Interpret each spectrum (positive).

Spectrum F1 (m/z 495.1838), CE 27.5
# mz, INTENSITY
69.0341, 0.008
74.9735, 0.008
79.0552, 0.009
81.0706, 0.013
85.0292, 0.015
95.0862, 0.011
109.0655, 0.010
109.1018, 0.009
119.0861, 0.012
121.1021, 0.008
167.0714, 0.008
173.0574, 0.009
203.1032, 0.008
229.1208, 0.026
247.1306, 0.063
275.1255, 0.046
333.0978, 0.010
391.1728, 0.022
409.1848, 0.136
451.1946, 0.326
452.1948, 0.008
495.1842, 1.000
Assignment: C22H32NaO11+; most likely C22H32O11 as [M+Na]+. No structure assigned.
Annotated peaks: m/z 85.0292 C4H5O2+ | m/z 229.1208 C13H18NaO2+ | m/z 247.1306 C13H20NaO3+ | m/z 275.1255 C14H20NaO4+ | m/z 391.1728 C19H28NaO7+ | m/z 409.1848 C19H30NaO8+ (loss of C3H2O3) | m/z 451.1946 C21H32NaO9+ (loss of CO2) | m/z 495.1842 C22H32NaO11+ (precursor)

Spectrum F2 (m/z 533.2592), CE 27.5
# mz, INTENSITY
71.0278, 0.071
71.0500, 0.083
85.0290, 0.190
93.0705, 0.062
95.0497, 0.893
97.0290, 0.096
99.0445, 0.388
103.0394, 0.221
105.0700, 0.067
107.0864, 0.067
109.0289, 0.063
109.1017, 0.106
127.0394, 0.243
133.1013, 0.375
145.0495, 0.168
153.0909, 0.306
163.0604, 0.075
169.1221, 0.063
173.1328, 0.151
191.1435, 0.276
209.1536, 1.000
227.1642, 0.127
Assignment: C25H41O12+; most likely C25H40O12 as [M+H]+. No structure assigned. Class: Saccharolipids.
Annotated peaks: m/z 71.0500 C4H7O+ | m/z 85.0290 C4H5O2+ | m/z 93.0705 C7H9+ | m/z 95.0497 C6H7O+ | m/z 97.0290 C5H5O2+ | m/z 99.0445 C5H7O2+ | m/z 103.0394 C4H7O3+ | m/z 105.0700 C8H9+ | m/z 107.0864 C8H11+ | m/z 109.0289 C6H5O2+ | m/z 109.1017 C8H13+ | m/z 127.0394 C6H7O3+ | m/z 133.1013 C10H13+ | m/z 145.0495 C6H9O4+ | m/z 153.0909 C9H13O2+ | m/z 163.0604 C6H11O5+ | m/z 169.1221 C10H17O2+ | m/z 173.1328 C13H17+ | m/z 191.1435 C13H19O+ | m/z 209.1536 C13H21O2+ | m/z 227.1642 C13H23O3+

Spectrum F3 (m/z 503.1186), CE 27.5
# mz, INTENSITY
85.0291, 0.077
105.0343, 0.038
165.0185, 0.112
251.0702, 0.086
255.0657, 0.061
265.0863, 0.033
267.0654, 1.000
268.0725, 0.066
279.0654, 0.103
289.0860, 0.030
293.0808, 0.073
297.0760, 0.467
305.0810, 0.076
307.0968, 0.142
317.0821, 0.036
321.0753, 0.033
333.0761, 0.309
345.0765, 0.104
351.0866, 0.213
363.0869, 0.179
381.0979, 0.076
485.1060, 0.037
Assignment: The ion is C24H23O12+.
Annotated peaks: m/z 85.0291 C4H5O2+ | m/z 165.0185 C8H5O4+ | m/z 251.0702 C16H11O3+ | m/z 255.0657 C15H11O4+ | m/z 267.0654 C16H11O4+ | m/z 279.0654 C17H11O4+ | m/z 293.0808 C18H13O4+ | m/z 297.0760 C17H13O5+ | m/z 305.0810 C19H13O4+ | m/z 307.0968 C19H15O4+ | m/z 333.0761 C20H13O5+ | m/z 345.0765 C21H13O5+ | m/z 351.0866 C20H15O6+ | m/z 363.0869 C21H15O6+ | m/z 381.0979 C21H17O7+

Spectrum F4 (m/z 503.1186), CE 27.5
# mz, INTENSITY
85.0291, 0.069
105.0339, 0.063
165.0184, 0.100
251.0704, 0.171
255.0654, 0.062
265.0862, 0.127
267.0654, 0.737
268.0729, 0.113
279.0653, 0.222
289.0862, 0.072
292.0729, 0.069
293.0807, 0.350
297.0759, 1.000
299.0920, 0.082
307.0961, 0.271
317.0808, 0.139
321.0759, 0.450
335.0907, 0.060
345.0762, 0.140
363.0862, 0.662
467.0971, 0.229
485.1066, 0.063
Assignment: C24H23O12+; most likely C24H22O12 as [M+H]+. No structure assigned.
Annotated peaks: m/z 85.0291 C4H5O2+ | m/z 105.0339 C7H5O+ | m/z 165.0184 C8H5O4+ | m/z 251.0704 C16H11O3+ | m/z 255.0654 C15H11O4+ | m/z 265.0862 C17H13O3+ | m/z 267.0654 C16H11O4+ | m/z 268.0729 C16H12O4+• | m/z 279.0653 C17H11O4+ | m/z 289.0862 C19H13O3+ | m/z 293.0807 C18H13O4+ | m/z 297.0759 C17H13O5+ | m/z 299.0920 C17H15O5+ | m/z 307.0961 C19H15O4+ | m/z 317.0808 C20H13O4+ | m/z 321.0759 C19H13O5+ | m/z 345.0762 C21H13O5+ | m/z 363.0862 C21H15O6+ | m/z 467.0971 C24H19O10+ (loss of 2 H2O)
Possible structures for C24H22O12 [M+H]+ (probability): O=C(O)CC(=O)OCC1OC(c2c(O)cc3oc(-c4ccccc4)cc(=O)c3c2O)C(O)C(O)C1O (in silico): 0.15 | none of these: 0.85

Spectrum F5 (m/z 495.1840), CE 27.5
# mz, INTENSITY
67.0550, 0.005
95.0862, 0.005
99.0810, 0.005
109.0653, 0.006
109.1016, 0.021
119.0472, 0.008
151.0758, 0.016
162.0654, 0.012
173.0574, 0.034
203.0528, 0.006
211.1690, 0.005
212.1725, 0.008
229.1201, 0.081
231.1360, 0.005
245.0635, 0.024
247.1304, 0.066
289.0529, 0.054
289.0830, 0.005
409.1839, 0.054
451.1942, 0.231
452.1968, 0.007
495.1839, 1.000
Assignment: C22H32NaO11+; most likely C22H32O11 as [M+Na]+. No structure assigned.
Annotated peaks: m/z 109.1016 C8H13+ | m/z 151.0758 C9H11O2+ | m/z 173.0574 C9H10NaO2+ | m/z 229.1201 C13H18NaO2+ | m/z 245.0635 C8H14NaO7+ | m/z 247.1304 C13H20NaO3+ | m/z 289.0529 C9H14NaO9+ | m/z 409.1839 C19H30NaO8+ (loss of C3H2O3) | m/z 451.1942 C21H32NaO9+ (loss of CO2) | m/z 495.1839 C22H32NaO11+ (precursor)

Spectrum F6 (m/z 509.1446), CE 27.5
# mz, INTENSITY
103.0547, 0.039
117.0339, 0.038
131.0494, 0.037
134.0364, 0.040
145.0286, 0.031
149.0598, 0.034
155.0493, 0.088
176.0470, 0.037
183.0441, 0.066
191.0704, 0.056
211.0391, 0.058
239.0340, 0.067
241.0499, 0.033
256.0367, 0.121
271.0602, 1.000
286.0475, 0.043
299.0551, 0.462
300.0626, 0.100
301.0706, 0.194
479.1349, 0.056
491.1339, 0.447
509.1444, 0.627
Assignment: The ion is C27H25O10+. Class: Isoflavonoids.
Annotated peaks: m/z 155.0493 C11H7O+ | m/z 183.0441 C12H7O2+ | m/z 191.0704 C11H11O3+ | m/z 211.0391 C13H7O3+ | m/z 256.0367 C14H8O5+• | m/z 271.0602 C15H11O5+ | m/z 299.0551 C16H11O6+ | m/z 300.0626 C16H12O6+• | m/z 301.0706 C16H13O6+ | m/z 479.1349 C26H23O9+ (loss of CH2O) | m/z 491.1339 C27H23O9+ (loss of H2O) | m/z 509.1444 C27H25O10+ (precursor)

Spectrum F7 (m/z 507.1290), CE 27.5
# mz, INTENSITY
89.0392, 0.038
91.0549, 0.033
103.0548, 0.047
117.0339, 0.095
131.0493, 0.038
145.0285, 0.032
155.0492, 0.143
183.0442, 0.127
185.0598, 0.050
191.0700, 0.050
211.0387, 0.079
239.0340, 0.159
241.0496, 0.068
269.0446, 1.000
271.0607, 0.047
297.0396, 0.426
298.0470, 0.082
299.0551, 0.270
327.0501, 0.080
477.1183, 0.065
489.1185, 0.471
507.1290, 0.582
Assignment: The ion is C27H23O10+. Class: Isoflavonoids.
Annotated peaks: m/z 103.0548 C8H7+ | m/z 117.0339 C8H5O+ | m/z 155.0492 C11H7O+ | m/z 183.0442 C12H7O2+ | m/z 185.0598 C12H9O2+ | m/z 191.0700 C11H11O3+ | m/z 211.0387 C13H7O3+ | m/z 241.0496 C14H9O4+ | m/z 269.0446 C15H9O5+ | m/z 271.0607 C15H11O5+ | m/z 297.0396 C16H9O6+ | m/z 299.0551 C16H11O6+ | m/z 327.0501 C17H11O7+ | m/z 477.1183 C26H21O9+ (loss of CH2O) | m/z 489.1185 C27H21O9+ (loss of H2O) | m/z 507.1290 C27H23O10+ (precursor)

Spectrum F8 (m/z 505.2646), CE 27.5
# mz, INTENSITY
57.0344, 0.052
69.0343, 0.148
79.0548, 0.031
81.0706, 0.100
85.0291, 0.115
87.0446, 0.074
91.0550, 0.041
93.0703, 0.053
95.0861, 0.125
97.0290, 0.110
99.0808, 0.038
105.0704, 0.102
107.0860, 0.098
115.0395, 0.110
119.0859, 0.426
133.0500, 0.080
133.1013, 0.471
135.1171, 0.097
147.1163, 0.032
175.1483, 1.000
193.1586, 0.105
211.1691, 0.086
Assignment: The ion is C24H41O11+.
Annotated peaks: m/z 57.0344 C3H5O+ | m/z 69.0343 C4H5O+ | m/z 81.0706 C6H9+ | m/z 85.0291 C4H5O2+ | m/z 87.0446 C4H7O2+ | m/z 91.0550 C7H7+ | m/z 93.0703 C7H9+ | m/z 95.0861 C7H11+ | m/z 97.0290 C5H5O2+ | m/z 105.0704 C8H9+ | m/z 107.0860 C8H11+ | m/z 115.0395 C5H7O3+ | m/z 119.0859 C9H11+ | m/z 133.0500 C5H9O4+ | m/z 133.1013 C10H13+ | m/z 135.1171 C10H15+ | m/z 175.1483 C13H19+ | m/z 193.1586 C13H21O+ | m/z 211.1691 C13H23O2+

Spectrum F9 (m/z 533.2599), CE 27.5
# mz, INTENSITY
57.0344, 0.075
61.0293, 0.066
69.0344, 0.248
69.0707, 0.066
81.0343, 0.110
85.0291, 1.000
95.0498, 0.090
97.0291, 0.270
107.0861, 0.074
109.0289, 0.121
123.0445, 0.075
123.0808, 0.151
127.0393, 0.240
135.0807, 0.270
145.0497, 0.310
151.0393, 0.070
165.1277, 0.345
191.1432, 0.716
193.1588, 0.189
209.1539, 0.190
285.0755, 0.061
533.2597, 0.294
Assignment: The ion is C25H41O12+.
Annotated peaks: m/z 57.0344 C3H5O+ | m/z 61.0293 C2H5O2+ | m/z 69.0344 C4H5O+ | m/z 69.0707 C5H9+ | m/z 81.0343 C5H5O+ | m/z 85.0291 C4H5O2+ | m/z 95.0498 C6H7O+ | m/z 97.0291 C5H5O2+ | m/z 107.0861 C8H11+ | m/z 109.0289 C6H5O2+ | m/z 123.0445 C7H7O2+ | m/z 123.0808 C8H11O+ | m/z 127.0393 C6H7O3+ | m/z 135.0807 C9H11O+ | m/z 145.0497 C6H9O4+ | m/z 151.0393 C8H7O3+ | m/z 165.1277 C11H17O+ | m/z 191.1432 C13H19O+ | m/z 193.1588 C13H21O+ | m/z 209.1539 C13H21O2+ | m/z 285.0755 C16H13O5+ | m/z 533.2597 C25H41O12+ (precursor)

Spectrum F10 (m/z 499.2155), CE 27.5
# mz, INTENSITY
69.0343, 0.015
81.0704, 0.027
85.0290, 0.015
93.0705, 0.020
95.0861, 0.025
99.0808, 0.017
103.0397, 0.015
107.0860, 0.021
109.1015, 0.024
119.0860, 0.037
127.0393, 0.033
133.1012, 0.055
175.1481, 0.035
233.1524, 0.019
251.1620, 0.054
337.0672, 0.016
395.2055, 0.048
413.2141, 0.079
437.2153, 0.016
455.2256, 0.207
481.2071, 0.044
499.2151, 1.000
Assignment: C22H36NaO11+; most likely C22H36O11 as [M+Na]+. No structure assigned.
Annotated peaks: m/z 69.0343 C4H5O+ | m/z 81.0704 C6H9+ | m/z 85.0290 C4H5O2+ | m/z 93.0705 C7H9+ | m/z 95.0861 C7H11+ | m/z 99.0808 C6H11O+ | m/z 103.0397 C4H7O3+ | m/z 107.0860 C8H11+ | m/z 109.1015 C8H13+ | m/z 119.0860 C9H11+ | m/z 127.0393 C6H7O3+ | m/z 133.1012 C10H13+ | m/z 175.1481 C13H19+ | m/z 233.1524 C13H22NaO2+ | m/z 251.1620 C13H24NaO3+ | m/z 395.2055 C19H32NaO7+ | m/z 413.2141 C19H34NaO8+ (loss of C3H2O3) | m/z 437.2153 C21H34NaO8+ (loss of CH2O3) | m/z 455.2256 C21H36NaO9+ (loss of CO2) | m/z 499.2151 C22H36NaO11+ (precursor)

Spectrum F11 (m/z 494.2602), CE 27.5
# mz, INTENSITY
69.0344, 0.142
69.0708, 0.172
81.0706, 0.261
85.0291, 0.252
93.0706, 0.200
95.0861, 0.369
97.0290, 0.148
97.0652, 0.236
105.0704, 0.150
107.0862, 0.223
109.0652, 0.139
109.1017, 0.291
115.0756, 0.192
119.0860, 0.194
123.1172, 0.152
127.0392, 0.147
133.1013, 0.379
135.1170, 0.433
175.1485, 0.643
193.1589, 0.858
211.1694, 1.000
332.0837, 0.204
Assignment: C22H40NO11+; most likely C22H36O11 as [M+NH4]+. No structure assigned.
Annotated peaks: m/z 69.0344 C4H5O+ | m/z 69.0708 C5H9+ | m/z 81.0706 C6H9+ | m/z 85.0291 C4H5O2+ | m/z 93.0706 C7H9+ | m/z 95.0861 C7H11+ | m/z 97.0290 C5H5O2+ | m/z 97.0652 C6H9O+ | m/z 105.0704 C8H9+ | m/z 107.0862 C8H11+ | m/z 109.0652 C7H9O+ | m/z 109.1017 C8H13+ | m/z 115.0756 C6H11O2+ | m/z 119.0860 C9H11+ | m/z 123.1172 C9H15+ | m/z 127.0392 C6H7O3+ | m/z 133.1013 C10H13+ | m/z 135.1170 C10H15+ | m/z 175.1485 C13H19+ | m/z 193.1589 C13H21O+ | m/z 211.1694 C13H23O2+

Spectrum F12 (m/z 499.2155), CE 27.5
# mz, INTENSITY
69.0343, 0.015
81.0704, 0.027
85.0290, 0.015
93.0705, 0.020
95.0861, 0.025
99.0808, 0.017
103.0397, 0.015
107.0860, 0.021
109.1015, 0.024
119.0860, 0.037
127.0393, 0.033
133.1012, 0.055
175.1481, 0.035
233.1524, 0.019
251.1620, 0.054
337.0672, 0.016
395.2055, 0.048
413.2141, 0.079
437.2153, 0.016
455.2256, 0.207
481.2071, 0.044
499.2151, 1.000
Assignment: C22H36NaO11+; most likely C22H36O11 as [M+Na]+. No structure assigned.
Annotated peaks: m/z 69.0343 C4H5O+ | m/z 81.0704 C6H9+ | m/z 85.0290 C4H5O2+ | m/z 93.0705 C7H9+ | m/z 95.0861 C7H11+ | m/z 99.0808 C6H11O+ | m/z 103.0397 C4H7O3+ | m/z 107.0860 C8H11+ | m/z 109.1015 C8H13+ | m/z 119.0860 C9H11+ | m/z 127.0393 C6H7O3+ | m/z 133.1012 C10H13+ | m/z 175.1481 C13H19+ | m/z 233.1524 C13H22NaO2+ | m/z 251.1620 C13H24NaO3+ | m/z 395.2055 C19H32NaO7+ | m/z 413.2141 C19H34NaO8+ (loss of C3H2O3) | m/z 437.2153 C21H34NaO8+ (loss of CH2O3) | m/z 455.2256 C21H36NaO9+ (loss of CO2) | m/z 499.2151 C22H36NaO11+ (precursor)

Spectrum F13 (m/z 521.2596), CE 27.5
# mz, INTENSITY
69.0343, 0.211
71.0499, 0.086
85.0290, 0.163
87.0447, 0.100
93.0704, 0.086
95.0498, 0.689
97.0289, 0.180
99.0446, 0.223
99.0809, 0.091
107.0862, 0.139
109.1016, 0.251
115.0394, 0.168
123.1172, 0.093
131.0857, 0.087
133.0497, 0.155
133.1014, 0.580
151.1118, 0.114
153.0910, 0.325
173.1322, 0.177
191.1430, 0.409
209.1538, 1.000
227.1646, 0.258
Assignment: The ion is C24H41O12+.
Annotated peaks: m/z 69.0343 C4H5O+ | m/z 71.0499 C4H7O+ | m/z 85.0290 C4H5O2+ | m/z 87.0447 C4H7O2+ | m/z 93.0704 C7H9+ | m/z 95.0498 C6H7O+ | m/z 97.0289 C5H5O2+ | m/z 99.0446 C5H7O2+ | m/z 99.0809 C6H11O+ | m/z 107.0862 C8H11+ | m/z 109.1016 C8H13+ | m/z 115.0394 C5H7O3+ | m/z 123.1172 C9H15+ | m/z 131.0857 C10H11+ | m/z 133.0497 C5H9O4+ | m/z 133.1014 C10H13+ | m/z 151.1118 C10H15O+ | m/z 153.0910 C9H13O2+ | m/z 173.1322 C13H17+ | m/z 191.1430 C13H19O+ | m/z 209.1538 C13H21O2+ | m/z 227.1646 C13H23O3+

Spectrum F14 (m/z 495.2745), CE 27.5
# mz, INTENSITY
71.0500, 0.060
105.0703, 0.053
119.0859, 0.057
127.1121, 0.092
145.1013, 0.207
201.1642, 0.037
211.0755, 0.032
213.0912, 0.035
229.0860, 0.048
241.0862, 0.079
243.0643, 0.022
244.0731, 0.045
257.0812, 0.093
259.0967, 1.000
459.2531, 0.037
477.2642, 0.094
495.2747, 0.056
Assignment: The ion is C30H39O6+.
Annotated peaks: m/z 71.0500 C4H7O+ | m/z 105.0703 C8H9+ | m/z 119.0859 C9H11+ | m/z 127.1121 C8H15O+ | m/z 145.1013 C11H13+ | m/z 229.0860 C14H13O3+ | m/z 241.0862 C15H13O3+ | m/z 257.0812 C15H13O4+ | m/z 259.0967 C15H15O4+ | m/z 477.2642 C30H37O5+ (loss of H2O) | m/z 495.2747 C30H39O6+ (precursor)

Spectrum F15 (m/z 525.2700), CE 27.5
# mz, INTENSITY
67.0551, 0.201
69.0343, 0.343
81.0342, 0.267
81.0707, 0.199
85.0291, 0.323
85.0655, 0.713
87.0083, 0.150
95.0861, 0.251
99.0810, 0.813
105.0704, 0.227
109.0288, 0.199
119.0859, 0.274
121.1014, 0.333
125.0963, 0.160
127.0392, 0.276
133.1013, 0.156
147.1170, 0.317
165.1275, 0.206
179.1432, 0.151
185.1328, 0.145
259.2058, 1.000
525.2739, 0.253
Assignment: The ion is C27H41O10+.
Annotated peaks: m/z 67.0551 C5H7+ | m/z 69.0343 C4H5O+ | m/z 81.0342 C5H5O+ | m/z 81.0707 C6H9+ | m/z 85.0291 C4H5O2+ | m/z 85.0655 C5H9O+ | m/z 87.0083 C3H3O3+ | m/z 95.0861 C7H11+ | m/z 99.0810 C6H11O+ | m/z 105.0704 C8H9+ | m/z 109.0288 C6H5O2+ | m/z 119.0859 C9H11+ | m/z 121.1014 C9H13+ | m/z 125.0963 C8H13O+ | m/z 127.0392 C6H7O3+ | m/z 133.1013 C10H13+ | m/z 147.1170 C11H15+ | m/z 165.1275 C11H17O+ | m/z 179.1432 C12H19O+ | m/z 185.1328 C14H17+ | m/z 259.2058 C18H27O+ | m/z 525.2739 C27H41O10+ (precursor)

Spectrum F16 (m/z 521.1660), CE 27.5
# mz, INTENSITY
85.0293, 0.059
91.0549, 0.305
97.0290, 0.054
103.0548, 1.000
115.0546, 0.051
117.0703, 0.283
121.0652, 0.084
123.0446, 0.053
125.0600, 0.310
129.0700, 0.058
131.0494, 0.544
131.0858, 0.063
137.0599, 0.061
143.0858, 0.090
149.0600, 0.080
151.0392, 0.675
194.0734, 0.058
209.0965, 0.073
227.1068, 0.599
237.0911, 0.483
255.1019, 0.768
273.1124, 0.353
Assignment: The ion is C25H29O12+.
Annotated peaks: m/z 85.0293 C4H5O2+ | m/z 91.0549 C7H7+ | m/z 97.0290 C5H5O2+ | m/z 103.0548 C8H7+ | m/z 115.0546 C9H7+ | m/z 117.0703 C9H9+ | m/z 121.0652 C8H9O+ | m/z 123.0446 C7H7O2+ | m/z 125.0600 C7H9O2+ | m/z 129.0700 C10H9+ | m/z 131.0494 C9H7O+ | m/z 131.0858 C10H11+ | m/z 137.0599 C8H9O2+ | m/z 143.0858 C11H11+ | m/z 149.0600 C9H9O2+ | m/z 151.0392 C8H7O3+ | m/z 209.0965 C15H13O+ | m/z 227.1068 C15H15O2+ | m/z 237.0911 C16H13O2+ | m/z 255.1019 C16H15O3+ | m/z 273.1124 C16H17O4+

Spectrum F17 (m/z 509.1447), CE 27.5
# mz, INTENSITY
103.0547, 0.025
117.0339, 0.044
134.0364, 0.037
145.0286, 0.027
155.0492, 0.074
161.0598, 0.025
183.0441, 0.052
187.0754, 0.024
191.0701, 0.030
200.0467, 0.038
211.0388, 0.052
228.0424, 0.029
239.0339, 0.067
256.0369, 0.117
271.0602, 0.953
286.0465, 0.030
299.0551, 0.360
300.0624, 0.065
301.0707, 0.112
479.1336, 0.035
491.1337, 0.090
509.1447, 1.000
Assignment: The ion is C27H25O10+.
Annotated peaks: m/z 117.0339 C8H5O+ | m/z 155.0492 C11H7O+ | m/z 183.0441 C12H7O2+ | m/z 211.0388 C13H7O3+ | m/z 256.0369 C14H8O5+• | m/z 271.0602 C15H11O5+ | m/z 299.0551 C16H11O6+ | m/z 301.0707 C16H13O6+ | m/z 491.1337 C27H23O9+ (loss of H2O) | m/z 509.1447 C27H25O10+ (precursor)

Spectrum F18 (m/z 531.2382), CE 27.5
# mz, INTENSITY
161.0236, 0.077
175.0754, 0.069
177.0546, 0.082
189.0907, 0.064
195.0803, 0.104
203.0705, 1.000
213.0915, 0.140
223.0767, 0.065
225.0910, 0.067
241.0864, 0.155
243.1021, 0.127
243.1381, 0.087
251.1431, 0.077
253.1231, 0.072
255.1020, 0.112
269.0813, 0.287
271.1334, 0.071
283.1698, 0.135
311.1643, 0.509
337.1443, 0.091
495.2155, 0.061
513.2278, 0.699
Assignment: Tentative composition C32H35O7+.
Annotated peaks: m/z 161.0236 C9H5O3+ | m/z 175.0754 C11H11O2+ | m/z 177.0546 C10H9O3+ | m/z 189.0907 C12H13O2+ | m/z 195.0803 C14H11O+ | m/z 203.0705 C12H11O3+ | m/z 213.0915 C14H13O2+ | m/z 225.0910 C15H13O2+ | m/z 241.0864 C15H13O3+ | m/z 243.1021 C15H15O3+ | m/z 243.1381 C16H19O2+ | m/z 251.1431 C18H19O+ | m/z 253.1231 C17H17O2+ | m/z 255.1020 C16H15O3+ | m/z 269.0813 C16H13O4+ | m/z 271.1334 C17H19O3+ | m/z 283.1698 C19H23O2+ | m/z 311.1643 C20H23O3+ | m/z 337.1443 C21H21O4+ | m/z 513.2278 C32H33O6+ (loss of H2O)

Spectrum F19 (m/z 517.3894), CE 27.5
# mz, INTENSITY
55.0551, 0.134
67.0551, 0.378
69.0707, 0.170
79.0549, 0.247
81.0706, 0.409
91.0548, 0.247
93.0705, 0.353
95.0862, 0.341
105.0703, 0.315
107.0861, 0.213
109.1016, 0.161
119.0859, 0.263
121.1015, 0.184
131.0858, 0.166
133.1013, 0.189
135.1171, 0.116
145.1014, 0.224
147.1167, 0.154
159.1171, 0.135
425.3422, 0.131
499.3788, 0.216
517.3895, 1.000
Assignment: The ion is C32H53O5+.
Annotated peaks: m/z 55.0551 C4H7+ | m/z 67.0551 C5H7+ | m/z 69.0707 C5H9+ | m/z 79.0549 C6H7+ | m/z 81.0706 C6H9+ | m/z 91.0548 C7H7+ | m/z 93.0705 C7H9+ | m/z 95.0862 C7H11+ | m/z 105.0703 C8H9+ | m/z 107.0861 C8H11+ | m/z 109.1016 C8H13+ | m/z 119.0859 C9H11+ | m/z 121.1015 C9H13+ | m/z 131.0858 C10H11+ | m/z 133.1013 C10H13+ | m/z 135.1171 C10H15+ | m/z 145.1014 C11H13+ | m/z 147.1167 C11H15+ | m/z 159.1171 C12H15+ | m/z 425.3422 C29H45O2+ (loss of C3H8O3) | m/z 499.3788 C32H51O4+ (loss of H2O) | m/z 517.3895 C32H53O5+ (precursor)

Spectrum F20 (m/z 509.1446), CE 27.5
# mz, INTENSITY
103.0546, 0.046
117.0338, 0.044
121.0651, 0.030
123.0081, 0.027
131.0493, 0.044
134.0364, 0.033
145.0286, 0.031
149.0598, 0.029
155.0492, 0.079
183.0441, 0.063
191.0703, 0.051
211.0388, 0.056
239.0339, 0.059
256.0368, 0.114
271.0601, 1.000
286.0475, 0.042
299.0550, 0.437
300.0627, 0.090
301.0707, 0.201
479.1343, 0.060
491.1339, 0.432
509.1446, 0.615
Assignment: The ion is C27H25O10+. Class: Isoflavonoids.
Annotated peaks: m/z 103.0546 C8H7+ | m/z 117.0338 C8H5O+ | m/z 131.0493 C9H7O+ | m/z 155.0492 C11H7O+ | m/z 183.0441 C12H7O2+ | m/z 191.0703 C11H11O3+ | m/z 211.0388 C13H7O3+ | m/z 256.0368 C14H8O5+• | m/z 271.0601 C15H11O5+ | m/z 299.0550 C16H11O6+ | m/z 301.0707 C16H13O6+ | m/z 479.1343 C26H23O9+ (loss of CH2O) | m/z 491.1339 C27H23O9+ (loss of H2O) | m/z 509.1446 C27H25O10+ (precursor)

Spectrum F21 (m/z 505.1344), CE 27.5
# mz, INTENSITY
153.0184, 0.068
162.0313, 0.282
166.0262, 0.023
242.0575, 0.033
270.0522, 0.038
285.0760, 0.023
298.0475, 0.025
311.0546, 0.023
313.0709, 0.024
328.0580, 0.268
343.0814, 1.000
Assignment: C24H25O12+; most likely C24H24O12 as [M+H]+. No structure assigned.
Annotated peaks: m/z 153.0184 C7H5O4+ | m/z 162.0313 C9H6O3+• | m/z 328.0580 C17H12O7+• | m/z 343.0814 C18H15O7+

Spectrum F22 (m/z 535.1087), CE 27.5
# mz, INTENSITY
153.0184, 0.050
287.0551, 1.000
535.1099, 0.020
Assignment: The ion is C24H23O14+.
Annotated peaks: m/z 153.0184 C7H5O4+ | m/z 287.0551 C15H11O6+ | m/z 535.1099 C24H23O14+ (precursor)

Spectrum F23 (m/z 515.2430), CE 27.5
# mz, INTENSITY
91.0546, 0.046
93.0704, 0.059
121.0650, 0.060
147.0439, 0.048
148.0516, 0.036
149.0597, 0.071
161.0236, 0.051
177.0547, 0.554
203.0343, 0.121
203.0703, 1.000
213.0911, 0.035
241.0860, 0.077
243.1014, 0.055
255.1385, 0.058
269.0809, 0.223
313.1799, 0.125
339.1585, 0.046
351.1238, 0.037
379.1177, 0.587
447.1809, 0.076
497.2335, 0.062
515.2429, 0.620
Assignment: The ion is best explained as C32H35O6+.
Annotated peaks: m/z 91.0546 C7H7+ | m/z 93.0704 C7H9+ | m/z 121.0650 C8H9O+ | m/z 147.0439 C9H7O2+ | m/z 149.0597 C9H9O2+ | m/z 161.0236 C9H5O3+ | m/z 177.0547 C10H9O3+ | m/z 203.0343 C11H7O4+ | m/z 203.0703 C12H11O3+ | m/z 241.0860 C15H13O3+ | m/z 243.1014 C15H15O3+ | m/z 255.1385 C17H19O2+ | m/z 269.0809 C16H13O4+ | m/z 313.1799 C20H25O3+ | m/z 379.1177 C22H19O6+ | m/z 447.1809 C27H27O6+ (loss of C5H8) | m/z 497.2335 C32H33O5+ (loss of H2O) | m/z 515.2429 C32H35O6+ (precursor)

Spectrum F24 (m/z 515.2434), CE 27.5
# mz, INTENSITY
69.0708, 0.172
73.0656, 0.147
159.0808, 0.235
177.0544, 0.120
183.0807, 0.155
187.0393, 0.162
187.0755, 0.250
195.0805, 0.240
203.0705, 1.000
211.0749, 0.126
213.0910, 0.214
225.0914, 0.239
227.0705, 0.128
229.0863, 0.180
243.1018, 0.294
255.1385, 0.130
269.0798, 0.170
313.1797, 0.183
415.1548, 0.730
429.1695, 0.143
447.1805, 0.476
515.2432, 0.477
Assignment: Precursor ion composition C32H35O6+; no structure assigned.
Annotated peaks: m/z 69.0708 C5H9+ | m/z 73.0656 C4H9O+ | m/z 159.0808 C11H11O+ | m/z 177.0544 C10H9O3+ | m/z 183.0807 C13H11O+ | m/z 187.0393 C11H7O3+ | m/z 187.0755 C12H11O2+ | m/z 195.0805 C14H11O+ | m/z 203.0705 C12H11O3+ | m/z 211.0749 C14H11O2+ | m/z 213.0910 C14H13O2+ | m/z 225.0914 C15H13O2+ | m/z 227.0705 C14H11O3+ | m/z 229.0863 C14H13O3+ | m/z 243.1018 C15H15O3+ | m/z 255.1385 C17H19O2+ | m/z 313.1797 C20H25O3+ | m/z 415.1548 C26H23O5+ | m/z 429.1695 C27H25O5+ (loss of C5H10O) | m/z 447.1805 C27H27O6+ (loss of C5H8) | m/z 515.2432 C32H35O6+ (precursor)

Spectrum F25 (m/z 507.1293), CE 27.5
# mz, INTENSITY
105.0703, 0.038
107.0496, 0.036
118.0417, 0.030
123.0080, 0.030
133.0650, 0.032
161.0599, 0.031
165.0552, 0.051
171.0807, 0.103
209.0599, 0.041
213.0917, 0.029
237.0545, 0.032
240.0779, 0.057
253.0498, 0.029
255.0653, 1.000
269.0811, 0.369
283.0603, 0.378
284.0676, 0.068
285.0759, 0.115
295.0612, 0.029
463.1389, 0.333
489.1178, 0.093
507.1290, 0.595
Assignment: Tentative composition C27H23O10+.
Annotated peaks: m/z 165.0552 C9H9O3+ | m/z 171.0807 C12H11O+ | m/z 209.0599 C14H9O2+ | m/z 255.0653 C15H11O4+ | m/z 269.0811 C16H13O4+ | m/z 283.0603 C16H11O5+ | m/z 285.0759 C16H13O5+ | m/z 463.1389 C26H23O8+ (loss of CO2) | m/z 489.1178 C27H21O9+ (loss of H2O) | m/z 507.1290 C27H23O10+ (precursor)

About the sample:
Study organism: Amorpha fruticosa
MS platform: Q Exactive
Dataset: Reference metabolome of Amorpha fruticosa, several tissues, redundant spectra removed
